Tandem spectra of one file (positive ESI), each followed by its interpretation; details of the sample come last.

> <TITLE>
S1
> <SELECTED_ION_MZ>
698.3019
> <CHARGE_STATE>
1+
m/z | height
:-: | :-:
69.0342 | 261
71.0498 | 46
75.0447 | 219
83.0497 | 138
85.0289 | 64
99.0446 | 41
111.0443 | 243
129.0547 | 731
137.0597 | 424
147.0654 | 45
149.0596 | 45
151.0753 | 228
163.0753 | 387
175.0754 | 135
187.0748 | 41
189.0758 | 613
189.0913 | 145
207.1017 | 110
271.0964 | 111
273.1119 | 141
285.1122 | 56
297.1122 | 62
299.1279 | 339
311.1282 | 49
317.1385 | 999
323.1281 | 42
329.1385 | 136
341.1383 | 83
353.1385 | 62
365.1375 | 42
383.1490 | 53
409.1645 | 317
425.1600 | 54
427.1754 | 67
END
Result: Likely formula C33H44O15 ([M+NH4]+, ion C33H48NO15+). Retention time: 4.9 min.

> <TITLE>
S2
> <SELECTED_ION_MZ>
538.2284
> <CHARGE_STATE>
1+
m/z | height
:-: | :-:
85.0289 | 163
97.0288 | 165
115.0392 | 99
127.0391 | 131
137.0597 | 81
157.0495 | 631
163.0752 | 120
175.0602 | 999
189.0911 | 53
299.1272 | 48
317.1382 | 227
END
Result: Peaks explained: 175.0602 C7H11O5+, 157.0495 C7H9O4+. Likely formula C26H32O11 ([M+NH4]+, ion C26H36NO11+). Retention time: 4.8 min.

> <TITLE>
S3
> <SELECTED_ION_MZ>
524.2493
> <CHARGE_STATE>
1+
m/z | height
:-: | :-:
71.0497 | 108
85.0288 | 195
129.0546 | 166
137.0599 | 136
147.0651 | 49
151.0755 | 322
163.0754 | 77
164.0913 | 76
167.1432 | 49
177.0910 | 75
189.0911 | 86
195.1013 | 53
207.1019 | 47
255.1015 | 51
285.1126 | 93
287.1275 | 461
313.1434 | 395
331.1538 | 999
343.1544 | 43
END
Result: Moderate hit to Icariside E4, COc1cc(C2Oc3c(OC)cc(CCCO)cc3C2CO)ccc1OC1OC(C)C(O)C(O)C1O; C26H34O10 as [M+NH4]+. The formula is firmer than the structure. (Phenylpropanoids and polyketides / 2-arylbenzofuran flavonoids). Retention time: 4.8 min.

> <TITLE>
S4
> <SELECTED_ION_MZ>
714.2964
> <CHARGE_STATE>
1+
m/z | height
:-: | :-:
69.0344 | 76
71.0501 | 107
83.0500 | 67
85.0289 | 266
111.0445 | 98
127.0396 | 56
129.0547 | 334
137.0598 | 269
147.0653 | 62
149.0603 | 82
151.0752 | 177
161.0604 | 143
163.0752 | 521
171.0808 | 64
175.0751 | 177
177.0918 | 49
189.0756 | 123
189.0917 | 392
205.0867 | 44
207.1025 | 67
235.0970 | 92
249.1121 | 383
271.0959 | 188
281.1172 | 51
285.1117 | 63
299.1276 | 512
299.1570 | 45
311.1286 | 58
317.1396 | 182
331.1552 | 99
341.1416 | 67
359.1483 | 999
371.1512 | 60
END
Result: Likely formula C33H44O16 ([M+NH4]+, ion C33H48NO16+). Likely class: 2-arylbenzofuran flavonoids. Retention time: 4.8 min.

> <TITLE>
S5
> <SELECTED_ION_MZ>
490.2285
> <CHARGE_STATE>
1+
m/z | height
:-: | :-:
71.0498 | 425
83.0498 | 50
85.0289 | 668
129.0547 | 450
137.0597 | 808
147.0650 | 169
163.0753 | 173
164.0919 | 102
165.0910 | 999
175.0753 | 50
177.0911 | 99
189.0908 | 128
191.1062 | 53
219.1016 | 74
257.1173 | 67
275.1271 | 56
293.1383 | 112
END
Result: Level 3: related to the [M+NH4]+ ion of Glucopyranoside, 4-ethenylphenyl 6-O-(6-deoxy-alpha-L-mannopyranosyl)-, C=Cc1ccc(OC2OC(COC3OC(C)C(O)C(O)C3O)C(O)C(O)C2O)cc1, with +C2H4O (+44.0262 Da). Likely C22H32O11, observed as [M+NH4]+. Treat the relationship as a lead only. Retention time: 4.9 min.

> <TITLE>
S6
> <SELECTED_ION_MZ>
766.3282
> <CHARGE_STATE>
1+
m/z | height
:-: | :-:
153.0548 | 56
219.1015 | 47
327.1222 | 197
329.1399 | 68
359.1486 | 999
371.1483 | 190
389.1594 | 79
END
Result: Likely formula C37H48O16 ([M+NH4]+, ion C37H52NO16+). Likely class: 2-arylbenzofuran flavonoids. Retention time: 4.9 min.

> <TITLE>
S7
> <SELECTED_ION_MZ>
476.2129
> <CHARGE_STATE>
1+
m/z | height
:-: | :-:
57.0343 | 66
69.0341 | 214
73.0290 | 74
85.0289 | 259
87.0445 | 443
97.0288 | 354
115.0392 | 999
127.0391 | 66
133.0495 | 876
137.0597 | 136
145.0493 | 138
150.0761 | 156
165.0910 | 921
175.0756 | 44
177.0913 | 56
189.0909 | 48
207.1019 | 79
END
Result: Level 3: related to the [M+NH4]+ ion of a known compound, CC(C)=CCc1cc(OC2OC(COC3OCC(O)(CO)C3O)C(O)C(O)C2O)ccc1O, with -CH2 (-14.0157 Da). So [M+NH4]+ of C21H30O11. The link is tentative. Retention time: 4.9 min.

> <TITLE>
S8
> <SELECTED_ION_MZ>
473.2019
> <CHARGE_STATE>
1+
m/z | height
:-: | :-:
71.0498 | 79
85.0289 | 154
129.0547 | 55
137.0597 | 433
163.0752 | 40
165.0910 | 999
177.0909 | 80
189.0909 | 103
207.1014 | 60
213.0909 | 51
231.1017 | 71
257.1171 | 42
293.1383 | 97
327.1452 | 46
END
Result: Main product ions: 293.1383 C16H21O5+, 189.0909 C12H13O2+, 177.0909 C11H13O2+, 165.0910 C10H13O2+, 85.0289 C4H5O2+, 71.0498 C4H7O+. The ion is C22H33O11+. Retention time: 4.9 min.

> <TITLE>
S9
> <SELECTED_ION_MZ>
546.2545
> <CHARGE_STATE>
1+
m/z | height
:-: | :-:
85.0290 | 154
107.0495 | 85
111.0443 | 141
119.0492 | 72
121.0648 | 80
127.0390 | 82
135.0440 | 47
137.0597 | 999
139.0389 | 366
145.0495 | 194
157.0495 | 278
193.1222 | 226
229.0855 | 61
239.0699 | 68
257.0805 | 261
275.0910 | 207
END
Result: Likely formula C25H36O12 ([M+NH4]+, ion C25H40NO12+). Retention time: 4.9 min.

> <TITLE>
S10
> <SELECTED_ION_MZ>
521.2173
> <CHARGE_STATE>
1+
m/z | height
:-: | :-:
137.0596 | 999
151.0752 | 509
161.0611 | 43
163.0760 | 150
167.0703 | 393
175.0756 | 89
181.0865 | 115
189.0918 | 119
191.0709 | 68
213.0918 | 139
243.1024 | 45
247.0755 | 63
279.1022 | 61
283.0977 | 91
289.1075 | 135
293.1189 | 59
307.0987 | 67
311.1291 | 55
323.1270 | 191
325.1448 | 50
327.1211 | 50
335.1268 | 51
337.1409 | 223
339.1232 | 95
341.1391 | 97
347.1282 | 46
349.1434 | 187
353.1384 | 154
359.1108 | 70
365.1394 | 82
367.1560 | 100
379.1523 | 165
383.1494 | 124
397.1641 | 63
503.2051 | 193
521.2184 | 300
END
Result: Peaks explained: 503.2051 C30H31O7+, 323.1270 C20H19O4+, 167.0703 C9H11O3+, 151.0752 C9H11O2+. The ion is C30H33O8+. Retention time: 4.9 min.

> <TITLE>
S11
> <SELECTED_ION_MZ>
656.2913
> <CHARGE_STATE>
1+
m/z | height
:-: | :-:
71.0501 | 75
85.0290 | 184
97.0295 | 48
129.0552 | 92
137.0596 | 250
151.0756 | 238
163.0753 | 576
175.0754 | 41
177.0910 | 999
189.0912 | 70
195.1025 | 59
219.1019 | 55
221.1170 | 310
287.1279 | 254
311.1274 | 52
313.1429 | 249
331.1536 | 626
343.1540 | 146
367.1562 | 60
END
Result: Peaks explained: 331.1536 C19H23O5+, 177.0910 C11H13O2+. Likely formula C31H42O14 ([M+NH4]+, ion C31H46NO14+). Retention time: 4.9 min.

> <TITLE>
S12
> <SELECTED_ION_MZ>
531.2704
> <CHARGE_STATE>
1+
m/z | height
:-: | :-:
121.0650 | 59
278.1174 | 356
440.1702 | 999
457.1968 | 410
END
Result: Unassigned. Retention time: 4.9 min.

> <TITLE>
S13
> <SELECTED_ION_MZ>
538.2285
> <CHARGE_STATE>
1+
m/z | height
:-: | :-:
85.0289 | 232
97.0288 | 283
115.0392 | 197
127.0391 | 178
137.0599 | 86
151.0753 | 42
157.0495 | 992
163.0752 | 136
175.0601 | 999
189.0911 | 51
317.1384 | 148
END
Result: Likely formula C26H32O11 ([M+NH4]+, ion C26H36NO11+). Retention time: 4.9 min.

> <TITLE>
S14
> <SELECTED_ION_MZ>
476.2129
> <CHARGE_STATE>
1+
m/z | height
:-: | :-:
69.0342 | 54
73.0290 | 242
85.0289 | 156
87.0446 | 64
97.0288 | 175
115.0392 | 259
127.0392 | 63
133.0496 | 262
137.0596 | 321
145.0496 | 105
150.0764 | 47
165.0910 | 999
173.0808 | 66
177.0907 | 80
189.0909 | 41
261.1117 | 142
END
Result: Likely formula C21H30O11 ([M+NH4]+, ion C21H34NO11+). Likely class: Organooxygen compounds. Retention time: 4.8 min.
Possible structures for C21H30O11 [M+NH4]+ (probability): 44% Gein, C=CCc1ccc(OC2OC(COC3OCC(O)C(O)C3O)C(O)C(O)C2O)c(OC)c1; 56% other

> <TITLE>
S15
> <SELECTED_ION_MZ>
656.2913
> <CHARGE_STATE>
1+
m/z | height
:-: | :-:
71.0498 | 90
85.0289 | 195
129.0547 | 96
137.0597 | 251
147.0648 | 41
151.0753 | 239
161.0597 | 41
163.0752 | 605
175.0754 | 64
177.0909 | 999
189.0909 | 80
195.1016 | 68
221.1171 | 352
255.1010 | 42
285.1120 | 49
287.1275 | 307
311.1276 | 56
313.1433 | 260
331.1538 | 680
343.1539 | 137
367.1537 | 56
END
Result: Likely formula C31H42O14 ([M+NH4]+, ion C31H46NO14+). Retention time: 4.9 min.

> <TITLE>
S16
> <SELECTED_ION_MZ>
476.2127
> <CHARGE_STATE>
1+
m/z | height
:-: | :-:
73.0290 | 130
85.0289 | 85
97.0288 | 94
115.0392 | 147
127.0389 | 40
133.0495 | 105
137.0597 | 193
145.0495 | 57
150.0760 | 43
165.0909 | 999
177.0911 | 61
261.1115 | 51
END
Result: Likely formula C21H30O11 ([M+NH4]+, ion C21H34NO11+). Likely class: Organooxygen compounds. Retention time: 4.9 min.
Possible structures for C21H30O11 [M+NH4]+ (probability): 44% Gein, C=CCc1ccc(OC2OC(COC3OCC(O)C(O)C3O)C(O)C(O)C2O)c(OC)c1; 56% other

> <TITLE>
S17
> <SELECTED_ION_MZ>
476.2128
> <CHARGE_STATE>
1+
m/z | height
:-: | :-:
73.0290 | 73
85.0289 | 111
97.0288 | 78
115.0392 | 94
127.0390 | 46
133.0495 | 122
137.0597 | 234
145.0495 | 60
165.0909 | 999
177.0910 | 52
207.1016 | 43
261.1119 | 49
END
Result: Likely formula C21H30O11 ([M+NH4]+, ion C21H34NO11+). Likely class: Organooxygen compounds. Retention time: 4.9 min.
Possible structures for C21H30O11 [M+NH4]+ (probability): 44% Gein, C=CCc1ccc(OC2OC(COC3OCC(O)C(O)C3O)C(O)C(O)C2O)c(OC)c1; 56% other

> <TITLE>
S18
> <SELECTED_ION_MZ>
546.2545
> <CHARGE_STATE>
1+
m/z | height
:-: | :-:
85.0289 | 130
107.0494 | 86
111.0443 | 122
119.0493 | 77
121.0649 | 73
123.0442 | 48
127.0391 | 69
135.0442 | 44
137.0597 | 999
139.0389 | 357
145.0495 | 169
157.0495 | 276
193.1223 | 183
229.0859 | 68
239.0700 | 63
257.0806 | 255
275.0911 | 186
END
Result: Likely formula C25H36O12 ([M+NH4]+, ion C25H40NO12+). Retention time: 4.9 min.

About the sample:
Organism: Illicium verum
Acquired on: Orbitrap Fusion
This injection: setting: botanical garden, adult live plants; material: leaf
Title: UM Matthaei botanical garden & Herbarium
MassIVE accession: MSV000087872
